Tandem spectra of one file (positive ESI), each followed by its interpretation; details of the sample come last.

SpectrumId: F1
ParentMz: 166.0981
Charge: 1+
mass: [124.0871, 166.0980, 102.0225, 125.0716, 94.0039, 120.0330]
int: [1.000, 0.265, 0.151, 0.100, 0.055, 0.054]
ann: ["C6H10N3+ (loss of C2H2O)", "precursor", null, "C6H9N2O+ (loss of C2H3N)", "C3N3O+ (loss of C5H12)", null]
Annotation: Ion C8H12N3O+, likely [M+H]+ of C8H11N3O; structure open. It comes off at 0.2 min.

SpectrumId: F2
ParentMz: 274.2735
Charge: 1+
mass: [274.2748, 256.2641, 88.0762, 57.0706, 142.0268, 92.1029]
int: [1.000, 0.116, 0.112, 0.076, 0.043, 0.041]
ann: ["precursor", "C16H34NO+ (loss of H2O)", "C4H10NO+", "C4H9+", null, null]
Annotation: Ion C16H36NO2+, likely [M+H]+ of C16H35NO2; structure open. It comes off at 0.2 min.
Ranked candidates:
  Lauryldiethanolamine, CCCCCCCCCCCCN(CCO)CCO as [M+H]+: 0.34
  Palmitic acid, CCCCCCCCCCCCCCCC(=O)O as [M+NH4]+: 0.15
  none of these: 0.51

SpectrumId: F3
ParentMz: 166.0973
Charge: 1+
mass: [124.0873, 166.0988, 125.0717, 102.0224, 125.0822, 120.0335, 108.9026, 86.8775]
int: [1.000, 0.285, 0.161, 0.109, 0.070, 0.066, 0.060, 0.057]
ann: ["C6H10N3+ (loss of C2H2O)", "precursor", "C6H9N2O+ (loss of C2H3N)", null, null, null, null, null]
Annotation: Ion C8H12N3O+, likely [M+H]+ of C8H11N3O; structure open. It comes off at 1.0 min.
Ranked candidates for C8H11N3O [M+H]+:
  N-(2,5-dimethylpyrimidin-4-yl)acetamide, CC(=O)Nc1nc(C)ncc1C (in silico): 0.08
  N-(2,6-dimethylpyrimidin-4-yl)acetamide, CC(=O)Nc1cc(C)nc(C)n1 (in silico): 0.06
  N-(4,6-dimethylpyrimidin-2-yl)acetamide, CC(=O)Nc1nc(C)cc(C)n1: 0.06
  none of these: 0.80

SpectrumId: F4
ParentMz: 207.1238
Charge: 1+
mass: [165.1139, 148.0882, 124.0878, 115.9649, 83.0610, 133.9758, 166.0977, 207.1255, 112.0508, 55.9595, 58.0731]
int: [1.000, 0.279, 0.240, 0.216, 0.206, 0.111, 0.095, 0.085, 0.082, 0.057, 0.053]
ann: ["C8H13N4+ (loss of C2H2O)", "C8H10N3+ (loss of C2H5NO)", "C6H10N3+ (loss of C4H5NO)", null, "C4H7N2+", null, "C8H12N3O+ (loss of C2H3N)", "precursor", "C4H6N3O+ (loss of C6H9N)", null, null]
Annotation: The ion is C10H15N4O+. It comes off at 4.0 min.

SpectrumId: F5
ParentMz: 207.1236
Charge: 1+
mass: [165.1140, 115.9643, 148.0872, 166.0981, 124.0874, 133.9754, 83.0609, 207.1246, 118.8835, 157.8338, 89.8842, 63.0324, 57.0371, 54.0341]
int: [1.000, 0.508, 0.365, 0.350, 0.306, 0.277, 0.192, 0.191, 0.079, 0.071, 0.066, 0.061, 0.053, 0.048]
ann: ["C8H13N4+ (loss of C2H2O)", null, "C8H10N3+ (loss of C2H5NO)", "C8H12N3O+ (loss of C2H3N)", "C6H10N3+ (loss of C4H5NO)", null, "C4H7N2+", "precursor", null, null, null, null, null, "C3H4N+"]
Annotation: The ion is C10H15N4O+. It comes off at 4.8 min.

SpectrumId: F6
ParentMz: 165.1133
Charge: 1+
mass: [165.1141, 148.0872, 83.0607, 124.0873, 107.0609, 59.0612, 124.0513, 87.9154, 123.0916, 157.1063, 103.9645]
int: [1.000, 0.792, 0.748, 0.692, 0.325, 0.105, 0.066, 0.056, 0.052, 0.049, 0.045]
ann: ["precursor", "C8H10N3+ (loss of NH3)", "C4H7N2+ (loss of C4H6N2)", "C6H10N3+ (loss of C2H3N)", "C6H7N2+ (loss of C2H6N2)", "C2H7N2+", null, null, "C7H11N2+ (loss of CH2N2)", null, null]
Annotation: The ion is C8H13N4+. It comes off at 5.5 min.

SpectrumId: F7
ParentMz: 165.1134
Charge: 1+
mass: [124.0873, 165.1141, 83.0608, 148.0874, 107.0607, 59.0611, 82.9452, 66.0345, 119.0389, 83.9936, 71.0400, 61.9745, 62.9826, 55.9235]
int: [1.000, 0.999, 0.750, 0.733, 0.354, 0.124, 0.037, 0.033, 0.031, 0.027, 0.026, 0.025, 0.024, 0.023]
ann: ["C6H10N3+ (loss of C2H3N)", "precursor", "C4H7N2+ (loss of C4H6N2)", "C8H10N3+ (loss of NH3)", "C6H7N2+ (loss of C2H6N2)", "C2H7N2+", null, null, null, null, null, null, null, null]
Annotation: The ion is C8H13N4+. It comes off at 5.9 min.

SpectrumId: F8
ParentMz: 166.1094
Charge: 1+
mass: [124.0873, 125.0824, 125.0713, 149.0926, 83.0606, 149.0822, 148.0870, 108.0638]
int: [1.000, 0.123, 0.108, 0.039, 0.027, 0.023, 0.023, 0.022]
ann: ["C6H10N3+ (loss of CH2N2)", "C5H9N4+ (loss of C2H3N)", null, null, null, null, null, null]
Annotation: Ion C7H12N5+, likely [M+H]+ of C7H11N5; structure open. It comes off at 7.8 min.
Ranked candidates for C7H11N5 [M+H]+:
  2-(4,6-dimethylpyrimidin-2-yl)guanidine, Cc1cc(C)nc(N=C(N)N)n1: 0.21
  2-(2,6-dimethylpyrimidin-4-yl)guanidine, Cc1cc(N=C(N)N)nc(C)n1: 0.08
  none of these: 0.71

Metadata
Mass spectrometer: Q Exactive
Sample: method: Q Exactive; run type: blank
Data set: ThermoFisher vial caps septum contaminants
